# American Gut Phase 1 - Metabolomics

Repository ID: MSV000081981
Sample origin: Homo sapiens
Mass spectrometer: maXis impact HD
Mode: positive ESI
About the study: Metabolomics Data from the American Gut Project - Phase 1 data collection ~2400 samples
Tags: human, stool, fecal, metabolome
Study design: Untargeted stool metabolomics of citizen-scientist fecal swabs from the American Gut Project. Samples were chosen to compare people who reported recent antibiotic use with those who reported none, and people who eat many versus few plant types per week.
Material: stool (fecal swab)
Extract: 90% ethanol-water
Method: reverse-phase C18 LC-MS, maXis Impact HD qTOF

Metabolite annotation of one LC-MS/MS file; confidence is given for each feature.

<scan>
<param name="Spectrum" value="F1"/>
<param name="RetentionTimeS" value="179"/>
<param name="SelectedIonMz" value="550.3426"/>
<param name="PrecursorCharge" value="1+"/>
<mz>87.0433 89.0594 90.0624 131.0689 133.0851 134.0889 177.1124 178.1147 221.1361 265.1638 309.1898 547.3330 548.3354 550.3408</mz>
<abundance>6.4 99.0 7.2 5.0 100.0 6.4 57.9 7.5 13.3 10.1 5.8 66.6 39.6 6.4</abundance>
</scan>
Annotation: Likely formula C23H48O13 ([M+NH4]+, ion C23H52NO13+). Likely class: Organooxygen compounds.
Candidates for C23H48O13 [M+NH4]+, with the chance of each: OCCOCCOCCOCCOCCOCCOCCOCCOCCOCCOCCOCO (in silico): 0.06 | OCCOCCOCCOCCOCCOCCOCCOCCOCCOCCOCC(O)CO (in silico): 0.05 | something else: 0.89
Annotated peaks: 265.1638 C12H25O6+ | 133.0851 C6H13O3+ | 89.0594 C4H9O2+ | 87.0433 C4H7O2+

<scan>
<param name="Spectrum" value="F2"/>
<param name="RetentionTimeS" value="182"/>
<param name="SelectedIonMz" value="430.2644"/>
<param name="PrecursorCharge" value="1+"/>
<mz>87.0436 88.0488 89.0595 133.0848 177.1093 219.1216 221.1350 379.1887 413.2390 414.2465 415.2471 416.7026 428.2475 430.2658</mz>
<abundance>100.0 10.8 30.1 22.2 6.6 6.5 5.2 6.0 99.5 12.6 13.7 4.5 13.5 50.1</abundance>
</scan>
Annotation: Likely formula C18H36O10 ([M+NH4]+, ion C18H40NO10+).
Candidates for C18H36O10 [M+NH4]+, with the chance of each: CC(=O)OCCOCCOCCOCCOCCOCCOCCOCCO (in silico): 0.20 | something else: 0.80
Annotated peaks: 430.2658 C18H40NO10+ precursor | 413.2390 C18H37O10+ (NH3 lost) | 219.1216 C10H19O5+ | 133.0848 C6H13O3+ | 89.0595 C4H9O2+ | 87.0436 C4H7O2+

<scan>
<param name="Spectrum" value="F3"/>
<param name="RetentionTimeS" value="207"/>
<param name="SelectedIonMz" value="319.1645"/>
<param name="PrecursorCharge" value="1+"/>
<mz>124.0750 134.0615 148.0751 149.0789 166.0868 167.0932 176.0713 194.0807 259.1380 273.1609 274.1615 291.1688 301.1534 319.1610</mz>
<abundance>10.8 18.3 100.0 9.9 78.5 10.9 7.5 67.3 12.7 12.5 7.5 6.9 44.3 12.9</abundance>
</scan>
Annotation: Likely formula C17H22N2O4 ([M+H]+, ion C17H23N2O4+).
Annotated peaks: 319.1610 C17H23N2O4+ precursor | 301.1534 C17H21N2O3+ (H2O lost) | 291.1688 C16H23N2O3+ (CO lost) | 273.1609 C16H21N2O2+ (CH2O2 lost) | 194.0807 C10H12NO3+ (C7H11NO lost) | 176.0713 C10H10NO2+ (C7H13NO2 lost) | 167.0932 C9H13NO2+• | 166.0868 C9H12NO2+ (C8H11NO2 lost) | 148.0751 C9H10NO+ (C8H13NO3 lost) | 124.0750 C7H10NO+ (C10H13NO3 lost)

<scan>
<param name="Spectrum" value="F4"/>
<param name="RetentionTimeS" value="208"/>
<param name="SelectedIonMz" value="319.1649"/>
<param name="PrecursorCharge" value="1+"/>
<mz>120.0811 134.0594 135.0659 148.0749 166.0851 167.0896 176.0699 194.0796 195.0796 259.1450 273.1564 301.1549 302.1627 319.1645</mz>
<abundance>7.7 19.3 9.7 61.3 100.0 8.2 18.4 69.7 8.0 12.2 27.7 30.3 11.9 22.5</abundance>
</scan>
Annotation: Likely formula C17H22N2O4 ([M+H]+, ion C17H23N2O4+).
Annotated peaks: 319.1645 C17H23N2O4+ precursor | 302.1627 C17H22N2O3+• | 301.1549 C17H21N2O3+ (H2O lost) | 259.1450 C15H19N2O2+ (C2H4O2 lost) | 195.0796 C14H11O+ (C3H12N2O3 lost) | 194.0796 C10H12NO3+ (C7H11NO lost) | 176.0699 C10H10NO2+ (C7H13NO2 lost) | 166.0851 C9H12NO2+ (C8H11NO2 lost) | 148.0749 C9H10NO+ (C8H13NO3 lost) | 135.0659 C5H11O4+ (C12H12N2 lost) | 134.0594 C8H8NO+ (C9H15NO3 lost) | 120.0811 C8H10N+ (C9H13NO4 lost)

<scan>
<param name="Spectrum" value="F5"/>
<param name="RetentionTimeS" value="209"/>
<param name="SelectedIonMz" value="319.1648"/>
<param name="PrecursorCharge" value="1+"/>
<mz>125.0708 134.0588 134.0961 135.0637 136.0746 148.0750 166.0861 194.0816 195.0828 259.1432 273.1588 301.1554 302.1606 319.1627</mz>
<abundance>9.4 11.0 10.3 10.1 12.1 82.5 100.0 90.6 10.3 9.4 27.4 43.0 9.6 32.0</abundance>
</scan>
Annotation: Likely formula C17H22N2O4 ([M+H]+, ion C17H23N2O4+).
Annotated peaks: 319.1627 C17H23N2O4+ precursor | 301.1554 C17H21N2O3+ (H2O lost) | 273.1588 C16H21N2O2+ (CH2O2 lost) | 259.1432 C15H19N2O2+ (C2H4O2 lost) | 194.0816 C10H12NO3+ (C7H11NO lost) | 166.0861 C9H12NO2+ (C8H11NO2 lost) | 148.0750 C9H10NO+ (C8H13NO3 lost) | 136.0746 C8H10NO+ (C9H13NO3 lost) | 134.0961 C9H12N+ (C8H11NO4 lost) | 134.0588 C8H8NO+ (C9H15NO3 lost) | 125.0708 C6H9N2O+ (C11H14O3 lost)

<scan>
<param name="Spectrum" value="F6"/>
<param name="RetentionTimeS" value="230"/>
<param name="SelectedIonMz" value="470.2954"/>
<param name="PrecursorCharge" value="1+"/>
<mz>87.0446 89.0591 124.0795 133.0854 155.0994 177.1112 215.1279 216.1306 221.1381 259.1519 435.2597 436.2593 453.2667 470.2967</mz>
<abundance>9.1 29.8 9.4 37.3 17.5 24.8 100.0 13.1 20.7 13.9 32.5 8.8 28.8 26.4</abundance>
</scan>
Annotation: Likely formula C21H40O10 ([M+NH4]+, ion C21H44NO10+).
Candidates for C21H40O10 [M+NH4]+, with the chance of each: O=C(O)CCCCCCCC(=O)OCCOCCOCCOCCOCCOCCO (in silico): 0.17 | something else: 0.83
Annotated peaks: 470.2967 C21H44NO10+ precursor | 453.2667 C21H41O10+ (NH3 lost) | 435.2597 C21H39O9+ (H2O + NH3 lost) | 221.1381 C10H21O5+ | 215.1279 C11H19O4+ | 133.0854 C6H13O3+ | 89.0591 C4H9O2+ | 87.0446 C4H7O2+

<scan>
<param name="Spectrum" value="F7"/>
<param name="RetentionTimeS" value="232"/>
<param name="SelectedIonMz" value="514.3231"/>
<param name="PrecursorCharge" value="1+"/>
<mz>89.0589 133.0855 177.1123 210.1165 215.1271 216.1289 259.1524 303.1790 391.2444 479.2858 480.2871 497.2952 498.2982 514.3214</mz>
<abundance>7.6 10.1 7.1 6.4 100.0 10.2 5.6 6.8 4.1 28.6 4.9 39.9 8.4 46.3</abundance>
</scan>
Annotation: Likely formula C23H44O11 ([M+NH4]+, ion C23H48NO11+).
Candidates for C23H44O11 [M+NH4]+, with the chance of each: O=C(O)CCCCCCCC(=O)OCCOCCOCCOCCOCCOCCOCCO (in silico): 0.20 | something else: 0.80
Annotated peaks: 514.3214 C23H48NO11+ precursor | 497.2952 C23H45O11+ (NH3 lost) | 479.2858 C23H43O10+ (H2O + NH3 lost) | 259.1524 C13H23O5+ | 215.1271 C11H19O4+ | 133.0855 C6H13O3+ | 89.0589 C4H9O2+

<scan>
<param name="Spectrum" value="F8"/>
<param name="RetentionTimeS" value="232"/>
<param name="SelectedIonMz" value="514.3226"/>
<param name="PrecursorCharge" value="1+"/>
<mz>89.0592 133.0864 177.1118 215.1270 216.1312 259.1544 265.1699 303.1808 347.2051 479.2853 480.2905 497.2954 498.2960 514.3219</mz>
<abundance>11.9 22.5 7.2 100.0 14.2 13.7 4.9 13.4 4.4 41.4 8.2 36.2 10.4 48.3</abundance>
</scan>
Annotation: Likely formula C23H44O11 ([M+NH4]+, ion C23H48NO11+).
Candidates for C23H44O11 [M+NH4]+, with the chance of each: O=C(O)CCCCCCCC(=O)OCCOCCOCCOCCOCCOCCOCCO (in silico): 0.20 | something else: 0.80
Annotated peaks: 514.3219 C23H48NO11+ precursor | 497.2954 C23H45O11+ (NH3 lost) | 479.2853 C23H43O10+ (H2O + NH3 lost) | 259.1544 C13H23O5+ | 215.1270 C11H19O4+ | 133.0864 C6H13O3+ | 89.0592 C4H9O2+

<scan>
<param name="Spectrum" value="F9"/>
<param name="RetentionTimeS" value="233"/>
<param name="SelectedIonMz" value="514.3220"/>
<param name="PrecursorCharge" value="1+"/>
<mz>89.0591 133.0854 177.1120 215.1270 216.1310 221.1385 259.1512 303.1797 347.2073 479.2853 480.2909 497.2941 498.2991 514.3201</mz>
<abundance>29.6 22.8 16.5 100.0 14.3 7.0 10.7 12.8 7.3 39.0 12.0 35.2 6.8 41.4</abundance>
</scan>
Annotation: Likely formula C23H44O11 ([M+NH4]+, ion C23H48NO11+).
Candidates for C23H44O11 [M+NH4]+, with the chance of each: O=C(O)CCCCCCCC(=O)OCCOCCOCCOCCOCCOCCOCCO (in silico): 0.20 | something else: 0.80
Annotated peaks: 514.3201 C23H48NO11+ precursor | 497.2941 C23H45O11+ (NH3 lost) | 479.2853 C23H43O10+ (H2O + NH3 lost) | 221.1385 C10H21O5+ | 215.1270 C11H19O4+ | 133.0854 C6H13O3+ | 89.0591 C4H9O2+

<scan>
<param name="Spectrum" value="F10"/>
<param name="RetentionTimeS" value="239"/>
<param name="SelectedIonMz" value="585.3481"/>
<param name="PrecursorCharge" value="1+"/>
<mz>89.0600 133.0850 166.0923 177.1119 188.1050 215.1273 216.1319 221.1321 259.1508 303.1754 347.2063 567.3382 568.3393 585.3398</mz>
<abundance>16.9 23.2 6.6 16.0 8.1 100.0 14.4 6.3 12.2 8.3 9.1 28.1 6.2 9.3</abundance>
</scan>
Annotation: Likely formula C27H52O13 ([M+H]+, ion C27H53O13+).
Candidates for C27H52O13 [M+H]+, with the chance of each: O=C(O)CCCCCCCC(=O)OCCOCCOCCOCCOCCOCCOCCOCCOCCO (in silico): 0.17 | O=C(CCCCCCCC(=O)OCCOCCOCCOCCOCCO)OCCOCCOCCOCCO (in silico): 0.04 | something else: 0.79
Annotated peaks: 567.3382 C27H51O12+ (H2O lost) | 347.2063 C17H31O7+ | 303.1754 C22H23O+ | 221.1321 C17H17+ | 215.1273 C11H19O4+ | 133.0850 C6H13O3+ | 89.0600 C4H9O2+

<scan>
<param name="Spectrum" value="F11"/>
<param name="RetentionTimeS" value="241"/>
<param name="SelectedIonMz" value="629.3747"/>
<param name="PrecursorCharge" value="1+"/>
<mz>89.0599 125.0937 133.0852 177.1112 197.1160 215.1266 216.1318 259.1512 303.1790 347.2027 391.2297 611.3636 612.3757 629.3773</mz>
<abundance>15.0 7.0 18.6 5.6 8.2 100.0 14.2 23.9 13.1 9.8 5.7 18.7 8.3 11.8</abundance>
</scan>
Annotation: Likely formula C29H56O14 ([M+H]+, ion C29H57O14+).
Candidates for C29H56O14 [M+H]+, with the chance of each: O=C(O)CCCCCCCC(=O)OCCOCCOCCOCCOCCOCCOCCOCCOCCOCCO (in silico): 0.20 | something else: 0.80
Annotated peaks: 629.3773 C29H57O14+ precursor | 611.3636 C29H55O13+ (H2O lost) | 391.2297 C19H35O8+ | 303.1790 C15H27O6+ | 215.1266 C11H19O4+ | 197.1160 C11H17O3+ | 133.0852 C6H13O3+ | 89.0599 C4H9O2+

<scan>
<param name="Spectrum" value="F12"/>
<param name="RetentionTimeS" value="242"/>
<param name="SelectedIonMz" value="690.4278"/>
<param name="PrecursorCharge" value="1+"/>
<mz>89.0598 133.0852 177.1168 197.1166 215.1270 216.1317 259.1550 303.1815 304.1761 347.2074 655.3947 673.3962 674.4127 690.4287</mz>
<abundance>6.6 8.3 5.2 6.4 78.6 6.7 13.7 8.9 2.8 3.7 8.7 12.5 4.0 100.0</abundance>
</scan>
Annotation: Likely formula C31H60O15 ([M+NH4]+, ion C31H64NO15+).
Candidates for C31H60O15 [M+NH4]+, with the chance of each: O=C(O)CCCCCCCC(=O)OCCOCCOCCOCCOCCOCCOCCOCCOCCOCCOCCO (in silico): 0.19 | something else: 0.81
Annotated peaks: 690.4287 C31H64NO15+ precursor | 673.3962 C31H61O15+ (NH3 lost) | 347.2074 C17H31O7+ | 259.1550 C13H23O5+ | 215.1270 C11H19O4+ | 197.1166 C11H17O3+ | 133.0852 C6H13O3+ | 89.0598 C4H9O2+

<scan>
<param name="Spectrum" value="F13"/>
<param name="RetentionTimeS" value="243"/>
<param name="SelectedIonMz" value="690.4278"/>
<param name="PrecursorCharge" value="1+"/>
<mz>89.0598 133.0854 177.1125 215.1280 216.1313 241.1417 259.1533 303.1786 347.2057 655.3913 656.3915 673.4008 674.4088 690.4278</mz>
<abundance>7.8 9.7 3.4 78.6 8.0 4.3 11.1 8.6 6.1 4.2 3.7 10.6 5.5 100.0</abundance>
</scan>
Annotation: Likely formula C31H60O15 ([M+NH4]+, ion C31H64NO15+).
Candidates for C31H60O15 [M+NH4]+, with the chance of each: O=C(O)CCCCCCCC(=O)OCCOCCOCCOCCOCCOCCOCCOCCOCCOCCOCCO (in silico): 0.19 | something else: 0.81
Annotated peaks: 690.4278 C31H64NO15+ precursor | 673.4008 C31H61O15+ (NH3 lost) | 655.3913 C31H59O14+ (H2O + NH3 lost) | 347.2057 C17H31O7+ | 303.1786 C15H27O6+ | 259.1533 C13H23O5+ | 241.1417 C13H21O4+ | 215.1280 C11H19O4+ | 133.0854 C6H13O3+ | 89.0598 C4H9O2+

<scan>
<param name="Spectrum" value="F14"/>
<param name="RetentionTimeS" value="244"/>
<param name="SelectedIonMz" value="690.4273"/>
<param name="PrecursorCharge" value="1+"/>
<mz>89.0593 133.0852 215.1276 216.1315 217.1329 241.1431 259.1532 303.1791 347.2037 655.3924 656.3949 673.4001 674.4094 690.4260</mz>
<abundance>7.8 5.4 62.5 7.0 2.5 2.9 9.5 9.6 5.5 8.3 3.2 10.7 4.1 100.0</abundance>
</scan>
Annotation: Likely formula C31H60O15 ([M+NH4]+, ion C31H64NO15+).
Candidates for C31H60O15 [M+NH4]+, with the chance of each: O=C(O)CCCCCCCC(=O)OCCOCCOCCOCCOCCOCCOCCOCCOCCOCCOCCO (in silico): 0.19 | something else: 0.81
Annotated peaks: 690.4260 C31H64NO15+ precursor | 673.4001 C31H61O15+ (NH3 lost) | 655.3924 C31H59O14+ (H2O + NH3 lost) | 347.2037 C17H31O7+ | 303.1791 C15H27O6+ | 259.1532 C13H23O5+ | 241.1431 C13H21O4+ | 215.1276 C11H19O4+ | 133.0852 C6H13O3+ | 89.0593 C4H9O2+

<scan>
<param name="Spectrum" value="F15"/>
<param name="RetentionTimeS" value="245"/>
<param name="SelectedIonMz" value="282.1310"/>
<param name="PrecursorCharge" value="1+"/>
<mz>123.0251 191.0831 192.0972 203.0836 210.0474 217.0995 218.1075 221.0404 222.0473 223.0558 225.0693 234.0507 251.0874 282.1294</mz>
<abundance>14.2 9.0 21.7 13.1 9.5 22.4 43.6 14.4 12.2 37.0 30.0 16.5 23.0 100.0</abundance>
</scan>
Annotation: The ion is C18H20NS+.
Annotated peaks: 282.1294 C18H20NS+ precursor | 251.0874 C17H15S+ (CH5N lost) | 223.0558 C15H11S+ (C3H9N lost) | 218.1075 C17H14+• | 217.0995 C17H13+ (CH7NS lost) | 192.0972 C12H16S+• | 123.0251 C7H7S+ (C11H13N lost)

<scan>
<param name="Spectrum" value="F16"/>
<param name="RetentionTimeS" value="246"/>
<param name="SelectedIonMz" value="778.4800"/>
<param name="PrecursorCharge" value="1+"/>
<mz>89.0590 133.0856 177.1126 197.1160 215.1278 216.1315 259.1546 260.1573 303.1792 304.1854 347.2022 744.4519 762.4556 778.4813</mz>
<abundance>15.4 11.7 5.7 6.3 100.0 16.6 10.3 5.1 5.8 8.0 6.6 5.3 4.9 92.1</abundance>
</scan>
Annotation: Likely formula C35H68O17 ([M+NH4]+, ion C35H72NO17+).
Candidates for C35H68O17 [M+NH4]+, with the chance of each: O=C(O)CCCCCCCC(=O)OCCOCCOCCOCCOCCOCCOCCOCCOCCOCCOCCOCCOCCO (in silico): 0.20 | something else: 0.80
Annotated peaks: 778.4813 C35H72NO17+ precursor | 303.1792 C15H27O6+ | 259.1546 C13H23O5+ | 215.1278 C11H19O4+ | 197.1160 C11H17O3+ | 133.0856 C6H13O3+ | 89.0590 C4H9O2+

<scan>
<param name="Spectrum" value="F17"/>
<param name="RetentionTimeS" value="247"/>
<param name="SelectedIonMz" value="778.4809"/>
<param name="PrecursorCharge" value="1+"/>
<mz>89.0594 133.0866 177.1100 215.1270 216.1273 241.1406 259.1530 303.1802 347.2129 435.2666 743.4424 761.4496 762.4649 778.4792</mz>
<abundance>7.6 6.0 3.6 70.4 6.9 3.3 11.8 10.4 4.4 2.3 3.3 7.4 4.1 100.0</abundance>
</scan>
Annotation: Likely formula C35H68O17 ([M+NH4]+, ion C35H72NO17+). Likely class: Hydroxy acids and derivatives.
Candidates for C35H68O17 [M+NH4]+, with the chance of each: O=C(O)CCCCCCCC(=O)OCCOCCOCCOCCOCCOCCOCCOCCOCCOCCOCCOCCOCCO (in silico): 0.20 | something else: 0.80
Annotated peaks: 778.4792 C35H72NO17+ precursor | 761.4496 C35H69O17+ (NH3 lost) | 743.4424 C35H67O16+ (H2O + NH3 lost) | 303.1802 C15H27O6+ | 259.1530 C13H23O5+ | 215.1270 C11H19O4+ | 133.0866 C6H13O3+ | 89.0594 C4H9O2+

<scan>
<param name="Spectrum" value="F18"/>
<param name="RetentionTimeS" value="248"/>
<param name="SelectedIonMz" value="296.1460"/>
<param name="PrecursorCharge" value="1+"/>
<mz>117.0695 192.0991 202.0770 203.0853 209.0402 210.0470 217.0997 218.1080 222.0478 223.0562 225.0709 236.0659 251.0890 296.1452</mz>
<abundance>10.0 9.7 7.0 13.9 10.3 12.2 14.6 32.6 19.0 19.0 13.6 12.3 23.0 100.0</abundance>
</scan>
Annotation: The ion is C19H22NS+.
Annotated peaks: 296.1452 C19H22NS+ precursor | 251.0890 C17H15S+ (C2H7N lost) | 236.0659 C16H12S+• | 223.0562 C15H11S+ (C4H11N lost) | 218.1080 C17H14+• | 217.0997 C17H13+ (C2H9NS lost) | 209.0402 C14H9S+ (C5H13N lost) | 203.0853 C16H11+ (C3H11NS lost) | 117.0695 C9H9+ (C10H13NS lost)

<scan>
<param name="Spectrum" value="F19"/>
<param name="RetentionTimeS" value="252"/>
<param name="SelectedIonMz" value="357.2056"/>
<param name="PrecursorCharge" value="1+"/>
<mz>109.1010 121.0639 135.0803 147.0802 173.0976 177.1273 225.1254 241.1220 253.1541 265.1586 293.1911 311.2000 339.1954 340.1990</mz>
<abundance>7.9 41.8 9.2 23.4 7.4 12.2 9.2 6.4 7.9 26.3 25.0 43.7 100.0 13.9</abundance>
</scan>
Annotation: The ion is C22H29O4+. Likely class: Steroids and steroid derivatives.
Annotated peaks: 339.1954 C22H27O3+ (H2O lost) | 311.2000 C21H27O2+ (CH2O2 lost) | 293.1911 C21H25O+ (CH2O2 + H2O lost) | 265.1586 C19H21O+ (C3H8O3 lost) | 241.1220 C16H17O2+ (C6H12O2 lost) | 177.1273 C12H17O+ (C10H12O3 lost) | 147.0802 C10H11O+ | 135.0803 C9H11O+ | 121.0639 C8H9O+ | 109.1010 C8H13+

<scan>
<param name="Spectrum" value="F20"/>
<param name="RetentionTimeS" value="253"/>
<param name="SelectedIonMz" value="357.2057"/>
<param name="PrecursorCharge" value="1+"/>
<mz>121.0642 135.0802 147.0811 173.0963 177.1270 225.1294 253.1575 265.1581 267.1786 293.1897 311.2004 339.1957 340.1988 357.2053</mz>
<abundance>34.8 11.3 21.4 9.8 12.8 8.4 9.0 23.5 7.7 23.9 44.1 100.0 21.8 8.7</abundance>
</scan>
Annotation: The ion is C22H29O4+. Likely class: Steroids and steroid derivatives.
Annotated peaks: 357.2053 C22H29O4+ precursor | 339.1957 C22H27O3+ (H2O lost) | 311.2004 C21H27O2+ (CH2O2 lost) | 293.1897 C21H25O+ (CH2O2 + H2O lost) | 265.1581 C19H21O+ (C3H8O3 lost) | 253.1575 C18H21O+ (C4H8O3 lost) | 177.1270 C12H17O+ (C10H12O3 lost) | 173.0963 C12H13O+ (C10H16O3 lost) | 147.0811 C10H11O+ | 135.0802 C9H11O+ | 121.0642 C8H9O+
